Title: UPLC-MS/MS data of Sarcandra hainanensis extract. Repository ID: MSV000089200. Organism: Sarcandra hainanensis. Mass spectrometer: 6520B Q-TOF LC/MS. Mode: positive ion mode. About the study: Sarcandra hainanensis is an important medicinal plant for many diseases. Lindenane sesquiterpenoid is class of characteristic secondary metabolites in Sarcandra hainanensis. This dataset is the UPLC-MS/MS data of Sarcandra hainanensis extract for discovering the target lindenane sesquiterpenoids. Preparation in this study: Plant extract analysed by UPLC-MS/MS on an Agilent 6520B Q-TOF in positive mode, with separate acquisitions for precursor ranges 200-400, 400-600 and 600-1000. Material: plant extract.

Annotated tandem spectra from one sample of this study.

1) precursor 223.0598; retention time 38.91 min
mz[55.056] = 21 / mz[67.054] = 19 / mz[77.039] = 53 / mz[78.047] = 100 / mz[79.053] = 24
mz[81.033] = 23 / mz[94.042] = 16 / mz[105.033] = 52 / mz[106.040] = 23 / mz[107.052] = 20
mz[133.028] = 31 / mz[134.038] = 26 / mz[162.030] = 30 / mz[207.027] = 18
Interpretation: Level 3: C11H10O5 | [M+H]+ | Isofraxidin or isomer | COc1cc2ccc(=O)oc2c(OC)c1O The isomer Fraxidin (COc1cc2ccc(=O)oc2c(O)c1OC) fits about as well.

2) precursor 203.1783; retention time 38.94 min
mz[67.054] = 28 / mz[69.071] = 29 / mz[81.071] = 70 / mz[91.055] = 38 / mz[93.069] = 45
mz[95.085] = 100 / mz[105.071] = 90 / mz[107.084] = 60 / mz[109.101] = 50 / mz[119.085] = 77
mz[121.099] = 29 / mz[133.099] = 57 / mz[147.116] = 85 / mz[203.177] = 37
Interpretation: Ion formula C15H23+; adduct and structure open.

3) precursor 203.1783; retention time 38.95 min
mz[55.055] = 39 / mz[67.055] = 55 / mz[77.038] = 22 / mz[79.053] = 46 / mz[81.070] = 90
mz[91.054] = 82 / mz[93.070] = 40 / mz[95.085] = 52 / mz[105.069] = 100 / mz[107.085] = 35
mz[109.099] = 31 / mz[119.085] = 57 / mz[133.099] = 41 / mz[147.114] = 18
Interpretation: Ion formula C15H23+; adduct and structure open.

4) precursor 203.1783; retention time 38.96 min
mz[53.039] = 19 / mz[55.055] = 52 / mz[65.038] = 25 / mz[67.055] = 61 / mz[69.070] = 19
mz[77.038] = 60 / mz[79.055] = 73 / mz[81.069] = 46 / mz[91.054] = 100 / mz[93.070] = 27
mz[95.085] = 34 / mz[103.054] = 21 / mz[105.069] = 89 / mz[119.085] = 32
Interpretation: Ion formula C15H23+; adduct and structure open.

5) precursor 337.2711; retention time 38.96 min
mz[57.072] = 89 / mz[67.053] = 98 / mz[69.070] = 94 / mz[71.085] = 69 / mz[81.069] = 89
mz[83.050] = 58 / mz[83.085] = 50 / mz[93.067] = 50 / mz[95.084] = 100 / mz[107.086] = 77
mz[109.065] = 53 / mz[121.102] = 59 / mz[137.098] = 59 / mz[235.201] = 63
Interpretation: Best ion formula, uncertain: C21H37O3+.

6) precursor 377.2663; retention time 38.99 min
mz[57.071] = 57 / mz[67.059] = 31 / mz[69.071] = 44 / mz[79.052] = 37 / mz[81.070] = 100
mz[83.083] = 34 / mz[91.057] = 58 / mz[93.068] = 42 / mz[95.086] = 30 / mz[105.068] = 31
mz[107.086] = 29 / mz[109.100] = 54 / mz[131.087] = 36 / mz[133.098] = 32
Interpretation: Ion formula C23H37O4+; adduct and structure open.

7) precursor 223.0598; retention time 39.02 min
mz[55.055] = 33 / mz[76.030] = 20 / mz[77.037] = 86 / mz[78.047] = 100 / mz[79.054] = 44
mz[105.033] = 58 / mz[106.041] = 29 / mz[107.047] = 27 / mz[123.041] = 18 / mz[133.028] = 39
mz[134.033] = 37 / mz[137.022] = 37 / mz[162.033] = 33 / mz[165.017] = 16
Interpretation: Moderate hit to Isofraxidin, COc1cc2ccc(=O)oc2c(OC)c1O; C11H10O5 as [M+H]+. The formula is firmer than the structure. Could also be Fraxidin (COc1cc2ccc(=O)oc2c(O)c1OC).

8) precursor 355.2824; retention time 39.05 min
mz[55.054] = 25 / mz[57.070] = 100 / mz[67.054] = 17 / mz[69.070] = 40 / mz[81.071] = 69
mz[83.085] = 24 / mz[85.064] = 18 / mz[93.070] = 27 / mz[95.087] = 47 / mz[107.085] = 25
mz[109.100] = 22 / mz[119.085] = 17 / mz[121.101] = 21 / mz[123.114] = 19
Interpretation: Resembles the [M+H]+ spectrum of FA 20:3;O2 (m/z 339.2530); the precursor differs by +CH4. Formula C21H38O4, [M+H]+. The link is tentative.

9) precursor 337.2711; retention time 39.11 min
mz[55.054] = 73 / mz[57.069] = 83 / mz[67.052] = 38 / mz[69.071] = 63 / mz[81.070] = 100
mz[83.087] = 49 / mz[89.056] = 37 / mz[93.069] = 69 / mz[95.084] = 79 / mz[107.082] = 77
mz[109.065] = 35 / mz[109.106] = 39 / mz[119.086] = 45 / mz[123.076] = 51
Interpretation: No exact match. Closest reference: MG 18:1 ([M+H-H2O]+ 339.2894), shifted by -2.0157 (-H2). That gives C21H37O3+. Treat the relationship as a lead only.

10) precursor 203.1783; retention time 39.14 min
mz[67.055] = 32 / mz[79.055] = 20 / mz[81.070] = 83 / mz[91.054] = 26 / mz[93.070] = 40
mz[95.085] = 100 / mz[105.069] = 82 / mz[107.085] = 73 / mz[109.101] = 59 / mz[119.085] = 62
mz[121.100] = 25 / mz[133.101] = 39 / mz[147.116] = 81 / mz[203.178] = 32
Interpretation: Ion formula C15H23+; adduct and structure open.

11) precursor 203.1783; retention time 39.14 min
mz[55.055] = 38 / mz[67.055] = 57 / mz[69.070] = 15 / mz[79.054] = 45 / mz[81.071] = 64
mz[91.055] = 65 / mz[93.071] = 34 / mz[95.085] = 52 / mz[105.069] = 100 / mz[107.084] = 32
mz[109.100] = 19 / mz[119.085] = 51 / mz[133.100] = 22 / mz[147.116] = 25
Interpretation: Ion formula C15H23+; adduct and structure open.

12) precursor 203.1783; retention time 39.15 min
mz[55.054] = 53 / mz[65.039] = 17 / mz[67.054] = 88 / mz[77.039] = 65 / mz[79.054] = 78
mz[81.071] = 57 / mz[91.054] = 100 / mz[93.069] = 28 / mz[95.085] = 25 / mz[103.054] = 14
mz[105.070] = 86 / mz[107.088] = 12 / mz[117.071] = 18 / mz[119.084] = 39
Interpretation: Ion formula C15H23+; adduct and structure open.
